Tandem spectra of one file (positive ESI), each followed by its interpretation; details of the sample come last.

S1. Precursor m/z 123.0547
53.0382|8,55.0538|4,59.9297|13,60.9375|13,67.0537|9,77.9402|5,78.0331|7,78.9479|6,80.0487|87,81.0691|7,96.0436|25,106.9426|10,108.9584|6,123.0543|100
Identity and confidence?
Level 3: C6H6N2O | [M+H]+ | Nicotinamide or isomer | c1ncccc1C(N)=O Ambiguous: Isonicotinamide (NC(=O)c1ccncc1) fits too. Compound class: Organoheterocyclic compounds / Pyridines and derivatives. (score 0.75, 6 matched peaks). Retention 917 s.
Assigned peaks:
m/z 53.0382 C4H5+ (C2H2N2O lost)
m/z 78.0331 C5H4N+ (CH3NO lost)
m/z 80.0487 C5H6N+ (HNCO lost)
m/z 96.0436 C5H6NO+ (HCN lost)
m/z 123.0543 precursor

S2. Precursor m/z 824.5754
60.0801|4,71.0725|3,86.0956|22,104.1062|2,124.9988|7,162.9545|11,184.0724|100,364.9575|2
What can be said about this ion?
[M+H]+ of PC 38:5;O, C46H82NO9P. Confidence 0.93. Retention 918 s.
Assigned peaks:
m/z 86.0956 C5H12N+
m/z 124.9988 C2H6O4P+
m/z 184.0724 C5H15NO4P+

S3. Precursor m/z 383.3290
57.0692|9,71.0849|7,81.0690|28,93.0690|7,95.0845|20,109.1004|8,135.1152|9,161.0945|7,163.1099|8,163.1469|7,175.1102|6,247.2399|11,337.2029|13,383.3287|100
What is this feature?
Ion formula C27H43O+; adduct and structure open. Likely class: Steroids and steroid derivatives. Confidence 0.98. Retention 918 s.
Assigned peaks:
m/z 57.0692 C4H9+
m/z 71.0849 C5H11+
m/z 81.0690 C6H9+
m/z 93.0690 C7H9+
m/z 95.0845 C7H11+
m/z 109.1004 C8H13+
m/z 135.1152 C10H15+
m/z 161.0945 C11H13O+
m/z 163.1099 C11H15O+
m/z 163.1469 C12H19+
m/z 175.1102 C12H15O+
m/z 247.2399 C18H31+ (C9H12O lost)
m/z 383.3287 precursor
Structure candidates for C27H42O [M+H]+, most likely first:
Cholest-4,6-Dien-3-One, CC(C)CCCC(C)C1CCC2C3C=CC4=CC(=O)CCC4(C)C3CCC12C 49%
3,5-cholestadien-7-one, CC(C)CCCC(C)C1CCC2C3C(=O)C=C4C=CCCC4(C)C3CCC12C 19%
CC(C)CCCC(C)C1CCC2C3C(C=O)=C4C=CCCC4(C)C3CCC12C 4%
other 28%

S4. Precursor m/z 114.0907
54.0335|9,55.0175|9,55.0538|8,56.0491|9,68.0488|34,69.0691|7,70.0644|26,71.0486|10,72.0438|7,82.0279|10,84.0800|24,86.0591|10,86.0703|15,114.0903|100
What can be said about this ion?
Ion formula C6H12NO+; adduct and structure open. Confidence 1.00. Retention 919 s.
Assigned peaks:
m/z 54.0335 C3H4N+ (C3H8O lost)
m/z 55.0175 C3H3O+ (C3H9N lost)
m/z 55.0538 C4H7+ (C2H5NO lost)
m/z 56.0491 C3H6N+ (C3H6O lost)
m/z 68.0488 C4H6N+ (C2H6O lost)
m/z 69.0691 C5H9+ (CH3NO lost)
m/z 70.0644 C4H8N+ (C2H4O lost)
m/z 71.0486 C4H7O+ (C2H5N lost)
m/z 72.0438 C3H6NO+ (C3H6 lost)
m/z 84.0800 C5H10N+ (CH2O lost)
m/z 86.0591 C4H8NO+ (C2H4 lost)
m/z 114.0903 precursor

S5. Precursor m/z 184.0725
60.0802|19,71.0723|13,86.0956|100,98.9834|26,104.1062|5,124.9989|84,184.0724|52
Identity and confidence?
Ion formula C5H15NO4P+; adduct and structure open. Possibly formed in the source. Confidence 1.00. Retention 920 s.
Assigned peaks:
m/z 60.0802 C3H10N+ (C2H5O4P lost)
m/z 86.0956 C5H12N+ (H3PO4 lost)
m/z 98.9834 H4O4P+ (C5H11N lost)
m/z 104.1062 C5H14NO+ (HPO3 lost)
m/z 124.9989 C2H6O4P+ (C3H9N lost)
m/z 184.0724 precursor

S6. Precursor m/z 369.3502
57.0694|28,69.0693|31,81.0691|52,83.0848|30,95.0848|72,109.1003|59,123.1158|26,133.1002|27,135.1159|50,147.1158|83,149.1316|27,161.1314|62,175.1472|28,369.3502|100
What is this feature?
Ion formula C27H45+; adduct and structure open. Likely class: Steroids and steroid derivatives. Confidence 1.00. Retention 921 s.
Assigned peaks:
m/z 57.0694 C4H9+
m/z 69.0693 C5H9+
m/z 81.0691 C6H9+
m/z 83.0848 C6H11+
m/z 95.0848 C7H11+
m/z 109.1003 C8H13+
m/z 123.1158 C9H15+
m/z 133.1002 C10H13+
m/z 135.1159 C10H15+
m/z 147.1158 C11H15+
m/z 149.1316 C11H17+
m/z 161.1314 C12H17+
m/z 175.1472 C13H19+ (C14H26 lost)
m/z 369.3502 precursor

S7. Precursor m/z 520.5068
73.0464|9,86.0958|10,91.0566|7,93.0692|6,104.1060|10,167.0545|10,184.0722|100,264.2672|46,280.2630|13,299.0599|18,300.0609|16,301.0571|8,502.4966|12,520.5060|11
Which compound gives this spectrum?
ceramide; Cer 18:1;O2/16:0; C34H67NO3; [M+H-H2O]+. Retention 922 s.
Assigned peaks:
m/z 93.0692 C7H9+
m/z 264.2672 C18H34N+
m/z 520.5060 precursor

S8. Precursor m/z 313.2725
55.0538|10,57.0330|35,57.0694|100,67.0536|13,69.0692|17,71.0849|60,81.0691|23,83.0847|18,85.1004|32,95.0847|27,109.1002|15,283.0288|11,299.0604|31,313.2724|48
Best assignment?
[M+H-H2O]+ of MG 16:0, C19H38O4. Confidence 0.91. Retention 924 s.
Assigned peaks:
m/z 55.0538 C4H7+
m/z 57.0330 C3H5O+
m/z 57.0694 C4H9+
m/z 67.0536 C5H7+
m/z 69.0692 C5H9+
m/z 71.0849 C5H11+
m/z 81.0691 C6H9+
m/z 83.0847 C6H11+
m/z 85.1004 C6H13+
m/z 95.0847 C7H11+
m/z 109.1002 C8H13+
m/z 313.2724 precursor

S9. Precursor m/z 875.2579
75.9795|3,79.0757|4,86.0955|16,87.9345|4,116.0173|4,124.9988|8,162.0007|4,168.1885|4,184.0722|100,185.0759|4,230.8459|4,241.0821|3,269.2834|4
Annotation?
No annotation. Retention 926 s.

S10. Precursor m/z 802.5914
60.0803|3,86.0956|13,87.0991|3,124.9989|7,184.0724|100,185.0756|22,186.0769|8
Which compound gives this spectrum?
[M+H]+ of PC 36:2;O, C44H84NO9P. Confidence 0.92. Retention 926 s.
Assigned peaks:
m/z 86.0956 C5H12N+
m/z 124.9989 C2H6O4P+
m/z 184.0724 C5H15NO4P+

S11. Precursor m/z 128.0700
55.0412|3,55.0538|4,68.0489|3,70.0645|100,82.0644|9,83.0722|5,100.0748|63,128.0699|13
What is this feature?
Ion formula C6H10NO2+; adduct and structure open. Confidence 0.99. Retention 928 s.
Assigned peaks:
m/z 55.0538 C4H7+ (C2H3NO2 lost)
m/z 70.0645 C4H8N+ (C2H2O2 lost)
m/z 82.0644 C5H8N+ (CH2O2 lost)
m/z 100.0748 C5H10NO+ (CO lost)
m/z 128.0699 precursor
Structure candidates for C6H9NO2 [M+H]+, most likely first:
5,6,7,7a-tetrahydro-3H-pyrrolo[1,2-c][1,3]oxazol-1-one, O=C1OCN2CCCC12 21%
other 79%

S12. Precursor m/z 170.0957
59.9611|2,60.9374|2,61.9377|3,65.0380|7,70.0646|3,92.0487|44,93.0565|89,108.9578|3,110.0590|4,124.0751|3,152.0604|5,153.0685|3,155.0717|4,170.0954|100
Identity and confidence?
Ion formula C12H12N+; adduct and structure open. Likely class: Benzene and substituted derivatives. Confidence 1.00. Retention 928 s.
Assigned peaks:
m/z 65.0380 C5H5+ (C7H7N lost)
m/z 92.0487 C6H6N+ (C6H6 lost)
m/z 93.0565 C6H7N+•
m/z 170.0954 precursor

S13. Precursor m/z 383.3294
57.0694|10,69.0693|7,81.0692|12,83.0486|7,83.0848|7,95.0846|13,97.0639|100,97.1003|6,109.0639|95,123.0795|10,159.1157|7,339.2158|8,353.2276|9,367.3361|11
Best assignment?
Ion formula C27H43O+; adduct and structure open. Likely class: Steroids and steroid derivatives. Confidence 1.00. Retention 929 s.
Assigned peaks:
m/z 57.0694 C4H9+
m/z 69.0693 C5H9+
m/z 81.0692 C6H9+
m/z 83.0486 C5H7O+
m/z 83.0848 C6H11+
m/z 95.0846 C7H11+
m/z 97.0639 C6H9O+
m/z 97.1003 C7H13+
m/z 109.0639 C7H9O+
m/z 123.0795 C8H11O+
m/z 159.1157 C12H15+
Structure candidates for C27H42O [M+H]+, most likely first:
CC(C)=CCCC(C)C1CCC2C3CC=C4CC(=O)CCC4(C)C3CCC12C 30%
CCC(C)C=CC(C)C1CCC2C3CCC4=CC(=O)CCC4(C)C3CCC12C 6%
other 64%

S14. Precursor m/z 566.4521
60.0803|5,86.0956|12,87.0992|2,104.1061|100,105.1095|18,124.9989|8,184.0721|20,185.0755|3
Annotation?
Ion formula C30H65NO6P+; adduct and structure open. Likely class: Glycerophospholipids. Confidence 1.00. Retention 929 s.
Assigned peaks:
m/z 60.0803 C3H10N+
m/z 86.0956 C5H12N+
m/z 104.1061 C5H14NO+
m/z 124.9989 C2H6O4P+
m/z 184.0721 C5H15NO4P+

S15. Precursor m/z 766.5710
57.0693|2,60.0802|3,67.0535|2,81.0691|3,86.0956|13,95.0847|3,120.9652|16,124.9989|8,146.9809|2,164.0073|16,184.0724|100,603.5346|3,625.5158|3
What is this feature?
Ion formula C44H81NO7P+; adduct and structure open. Likely class: Glycerophospholipids. Confidence 0.99. Retention 929 s.
Assigned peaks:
m/z 86.0956 C5H12N+
m/z 124.9989 C2H6O4P+
m/z 184.0724 C5H15NO4P+

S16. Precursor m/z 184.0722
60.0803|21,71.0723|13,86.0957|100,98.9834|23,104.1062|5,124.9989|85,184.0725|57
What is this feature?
Ion formula C5H15NO4P+; adduct and structure open. Possibly formed in the source. Confidence 1.00. Retention 931 s.
Assigned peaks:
m/z 60.0803 C3H10N+ (C2H5O4P lost)
m/z 86.0957 C5H12N+ (H3PO4 lost)
m/z 98.9834 H4O4P+ (C5H11N lost)
m/z 104.1062 C5H14NO+ (HPO3 lost)
m/z 124.9989 C2H6O4P+ (C3H9N lost)
m/z 184.0725 precursor

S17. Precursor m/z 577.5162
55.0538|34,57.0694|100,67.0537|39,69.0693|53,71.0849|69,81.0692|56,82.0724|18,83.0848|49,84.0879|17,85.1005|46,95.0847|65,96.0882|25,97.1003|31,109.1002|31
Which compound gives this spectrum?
Tentative composition C37H69O4+. Retention 931 s.
Assigned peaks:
m/z 55.0538 C4H7+
m/z 57.0694 C4H9+
m/z 67.0537 C5H7+
m/z 69.0693 C5H9+
m/z 71.0849 C5H11+
m/z 81.0692 C6H9+
m/z 83.0848 C6H11+
m/z 85.1005 C6H13+
m/z 95.0847 C7H11+
m/z 97.1003 C7H13+
m/z 109.1002 C8H13+

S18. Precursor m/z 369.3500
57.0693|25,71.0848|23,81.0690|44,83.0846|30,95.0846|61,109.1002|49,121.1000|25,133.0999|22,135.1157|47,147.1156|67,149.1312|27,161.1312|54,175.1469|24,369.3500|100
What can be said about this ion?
Ion formula C27H45+; adduct and structure open. Likely class: Steroids and steroid derivatives. Confidence 1.00. Retention 933 s.
Assigned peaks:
m/z 57.0693 C4H9+
m/z 71.0848 C5H11+
m/z 81.0690 C6H9+
m/z 83.0846 C6H11+
m/z 95.0846 C7H11+
m/z 109.1002 C8H13+
m/z 121.1000 C9H13+
m/z 133.0999 C10H13+
m/z 135.1157 C10H15+
m/z 147.1156 C11H15+
m/z 149.1312 C11H17+
m/z 161.1312 C12H17+
m/z 175.1469 C13H19+ (C14H26 lost)
m/z 369.3500 precursor

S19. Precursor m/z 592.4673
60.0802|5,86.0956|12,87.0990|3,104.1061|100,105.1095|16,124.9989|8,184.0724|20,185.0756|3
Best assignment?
[M+H]+ of LPC O-24:1, C32H66NO6P. Confidence 0.95. Retention 934 s.
Assigned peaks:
m/z 60.0802 C3H10N+
m/z 86.0956 C5H12N+
m/z 104.1061 C5H14NO+
m/z 124.9989 C2H6O4P+
m/z 184.0724 C5H15NO4P+

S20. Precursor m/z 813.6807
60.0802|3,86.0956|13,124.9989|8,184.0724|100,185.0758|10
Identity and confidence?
SM 42:2;O2, C47H93N2O6P, [M+H]+; sphingomyelin by its class-specific fragments. Retention 934 s.
Assigned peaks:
m/z 86.0956 C5H12N+
m/z 124.9989 C2H6O4P+
m/z 184.0724 C5H15NO4P+

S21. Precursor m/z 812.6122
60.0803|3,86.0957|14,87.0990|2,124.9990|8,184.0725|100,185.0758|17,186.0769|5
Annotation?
Fragments are those of a phosphatidylcholine. Mass fits PC 38:3, C46H86NO8P, as [M+H]+. Sum composition; the individual chains are not resolved. Retention 934 s.
Assigned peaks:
m/z 86.0957 C5H12N+
m/z 124.9990 C2H6O4P+
m/z 184.0725 C5H15NO4P+

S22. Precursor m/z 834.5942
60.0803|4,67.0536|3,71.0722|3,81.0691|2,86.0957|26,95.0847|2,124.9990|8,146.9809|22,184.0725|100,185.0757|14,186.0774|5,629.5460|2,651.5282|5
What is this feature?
[M+H]+ of PC 40:6, C48H84NO8P. Confidence 0.97. Retention 935 s.
Assigned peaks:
m/z 60.0803 C3H10N+
m/z 86.0957 C5H12N+
m/z 124.9990 C2H6O4P+
m/z 184.0725 C5H15NO4P+

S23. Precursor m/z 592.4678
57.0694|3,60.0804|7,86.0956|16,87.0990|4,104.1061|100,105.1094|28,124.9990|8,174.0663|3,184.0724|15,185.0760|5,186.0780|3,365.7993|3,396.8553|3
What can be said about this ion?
[M+H]+ of LPC O-24:1, C32H66NO6P. Confidence 0.93. Retention 936 s.
Assigned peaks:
m/z 60.0804 C3H10N+
m/z 86.0956 C5H12N+
m/z 104.1061 C5H14NO+
m/z 124.9990 C2H6O4P+
m/z 184.0724 C5H15NO4P+

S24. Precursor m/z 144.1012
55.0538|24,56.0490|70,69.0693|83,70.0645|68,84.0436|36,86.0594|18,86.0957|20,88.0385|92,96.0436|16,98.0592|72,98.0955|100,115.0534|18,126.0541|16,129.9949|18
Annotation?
Ion formula C7H14NO2+; adduct and structure open. Confidence 0.99. Retention 936 s.
Assigned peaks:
m/z 55.0538 C4H7+ (C3H7NO2 lost)
m/z 56.0490 C3H6N+ (C4H8O2 lost)
m/z 69.0693 C5H9+ (C2H5NO2 lost)
m/z 70.0645 C4H8N+ (C3H6O2 lost)
m/z 84.0436 C4H6NO+ (C3H8O lost)
m/z 86.0594 C4H8NO+ (C3H6O lost)
m/z 86.0957 C5H12N+ (C2H2O2 lost)
m/z 88.0385 C3H6NO2+ (C4H8 lost)
m/z 96.0436 C5H6NO+ (C2H8O lost)
m/z 98.0592 C5H8NO+ (C2H6O lost)
m/z 98.0955 C6H12N+ (CH2O2 lost)

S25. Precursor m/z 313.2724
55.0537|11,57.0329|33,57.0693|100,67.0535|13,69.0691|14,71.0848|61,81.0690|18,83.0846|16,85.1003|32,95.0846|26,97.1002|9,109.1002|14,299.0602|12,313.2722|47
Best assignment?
Ion formula C19H37O3+; adduct and structure open. Likely class: Glycerolipids. Possibly formed in the source. Confidence 1.00. Retention 937 s.
Assigned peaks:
m/z 55.0537 C4H7+
m/z 57.0329 C3H5O+
m/z 57.0693 C4H9+
m/z 67.0535 C5H7+
m/z 69.0691 C5H9+
m/z 71.0848 C5H11+
m/z 81.0690 C6H9+
m/z 83.0846 C6H11+
m/z 85.1003 C6H13+
m/z 95.0846 C7H11+
m/z 97.1002 C7H13+
m/z 109.1002 C8H13+
m/z 313.2722 precursor

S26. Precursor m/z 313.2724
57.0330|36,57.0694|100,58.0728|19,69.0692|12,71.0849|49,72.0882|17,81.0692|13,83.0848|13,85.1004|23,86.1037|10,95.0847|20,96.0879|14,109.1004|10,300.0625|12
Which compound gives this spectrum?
Ion formula C19H37O3+; adduct and structure open. Likely class: Glycerolipids. Possibly formed in the source. Confidence 1.00. Retention 937 s.
Assigned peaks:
m/z 57.0330 C3H5O+
m/z 57.0694 C4H9+
m/z 69.0692 C5H9+
m/z 71.0849 C5H11+
m/z 81.0692 C6H9+
m/z 83.0848 C6H11+
m/z 85.1004 C6H13+
m/z 95.0847 C7H11+
m/z 109.1004 C8H13+

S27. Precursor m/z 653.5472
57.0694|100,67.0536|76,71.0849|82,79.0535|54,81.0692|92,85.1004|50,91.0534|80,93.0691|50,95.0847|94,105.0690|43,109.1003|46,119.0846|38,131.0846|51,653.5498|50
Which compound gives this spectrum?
Unknown. Retention 937 s.

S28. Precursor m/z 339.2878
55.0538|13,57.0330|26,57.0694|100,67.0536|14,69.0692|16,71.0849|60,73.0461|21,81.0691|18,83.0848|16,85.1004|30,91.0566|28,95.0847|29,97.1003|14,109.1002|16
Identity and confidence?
Ion formula C21H39O3+; adduct and structure open. Possibly formed in the source. Confidence 1.00. Retention 938 s.
Assigned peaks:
m/z 55.0538 C4H7+
m/z 57.0330 C3H5O+
m/z 57.0694 C4H9+
m/z 67.0536 C5H7+
m/z 69.0692 C5H9+
m/z 71.0849 C5H11+
m/z 81.0691 C6H9+
m/z 83.0848 C6H11+
m/z 85.1004 C6H13+
m/z 95.0847 C7H11+
m/z 97.1003 C7H13+
m/z 109.1002 C8H13+

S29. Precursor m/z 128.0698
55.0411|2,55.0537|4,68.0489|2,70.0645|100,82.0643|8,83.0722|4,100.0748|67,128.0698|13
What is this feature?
Ion formula C6H10NO2+; adduct and structure open. Confidence 0.99. Retention 939 s.
Assigned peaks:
m/z 55.0537 C4H7+ (C2H3NO2 lost)
m/z 70.0645 C4H8N+ (C2H2O2 lost)
m/z 82.0643 C5H8N+ (CH2O2 lost)
m/z 100.0748 C5H10NO+ (CO lost)
m/z 128.0698 precursor
Structure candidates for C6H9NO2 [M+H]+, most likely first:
5,6,7,7a-tetrahydro-3H-pyrrolo[1,2-c][1,3]oxazol-1-one, O=C1OCN2CCCC12 21%
other 79%

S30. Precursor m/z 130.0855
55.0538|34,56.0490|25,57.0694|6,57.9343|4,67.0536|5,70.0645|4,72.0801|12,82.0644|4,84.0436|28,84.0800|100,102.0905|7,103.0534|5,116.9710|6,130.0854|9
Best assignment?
Ion formula C6H12NO2+; adduct and structure open. Confidence 1.00. Retention 939 s.
Assigned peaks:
m/z 55.0538 C4H7+ (C2H5NO2 lost)
m/z 56.0490 C3H6N+ (C3H6O2 lost)
m/z 57.0694 C4H9+ (C2H3NO2 lost)
m/z 67.0536 C5H7+ (CH5NO2 lost)
m/z 70.0645 C4H8N+ (C2H4O2 lost)
m/z 72.0801 C4H10N+ (C2H2O2 lost)
m/z 82.0644 C5H8N+ (CH4O2 lost)
m/z 84.0436 C4H6NO+ (C2H6O lost)
m/z 84.0800 C5H10N+ (CH2O2 lost)
m/z 102.0905 C5H12NO+ (CO lost)
m/z 130.0854 precursor

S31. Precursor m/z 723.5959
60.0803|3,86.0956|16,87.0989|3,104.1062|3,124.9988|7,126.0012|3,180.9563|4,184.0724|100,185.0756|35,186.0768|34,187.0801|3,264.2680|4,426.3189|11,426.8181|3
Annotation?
No confident match or formula. Retention 939 s.

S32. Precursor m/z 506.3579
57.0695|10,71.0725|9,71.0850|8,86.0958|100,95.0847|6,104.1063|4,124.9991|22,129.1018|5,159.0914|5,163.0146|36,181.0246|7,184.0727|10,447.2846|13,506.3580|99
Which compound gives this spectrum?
Ion formula C26H53NO6P+; adduct and structure open. Likely class: Glycerophospholipids. Confidence 1.00. Retention 940 s.
Assigned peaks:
m/z 57.0695 C4H9+
m/z 71.0850 C5H11+
m/z 86.0958 C5H12N+
m/z 95.0847 C7H11+
m/z 124.9991 C2H6O4P+
m/z 163.0146 C5H8O4P+
m/z 181.0246 C5H10O5P+
m/z 184.0727 C5H15NO4P+
m/z 447.2846 C23H44O6P+ (C3H9N lost)
m/z 506.3580 precursor

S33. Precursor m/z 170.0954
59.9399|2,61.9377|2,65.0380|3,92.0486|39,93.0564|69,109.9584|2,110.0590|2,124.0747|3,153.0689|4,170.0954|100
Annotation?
Ion formula C12H12N+; adduct and structure open. Likely class: Benzene and substituted derivatives. Confidence 1.00. Retention 940 s.
Assigned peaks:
m/z 65.0380 C5H5+ (C7H7N lost)
m/z 92.0486 C6H6N+ (C6H6 lost)
m/z 93.0564 C6H7N+•
m/z 153.0689 C12H9+ (NH3 lost)
m/z 170.0954 precursor

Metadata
Sample origin: Homo sapiens
MS platform: Orbitrap Fusion Lumos
Preparation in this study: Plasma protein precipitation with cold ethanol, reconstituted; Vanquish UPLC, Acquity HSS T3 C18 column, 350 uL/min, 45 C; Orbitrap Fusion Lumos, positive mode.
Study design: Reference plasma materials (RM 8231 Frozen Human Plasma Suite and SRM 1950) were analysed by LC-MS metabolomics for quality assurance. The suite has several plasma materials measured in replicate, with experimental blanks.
Run details: method: C18 HSS T3, positive mode; extract: cold ethanol protein precipitation; group: suite 3 material A; material: plasma (NIST RM 8231 suite)
Study: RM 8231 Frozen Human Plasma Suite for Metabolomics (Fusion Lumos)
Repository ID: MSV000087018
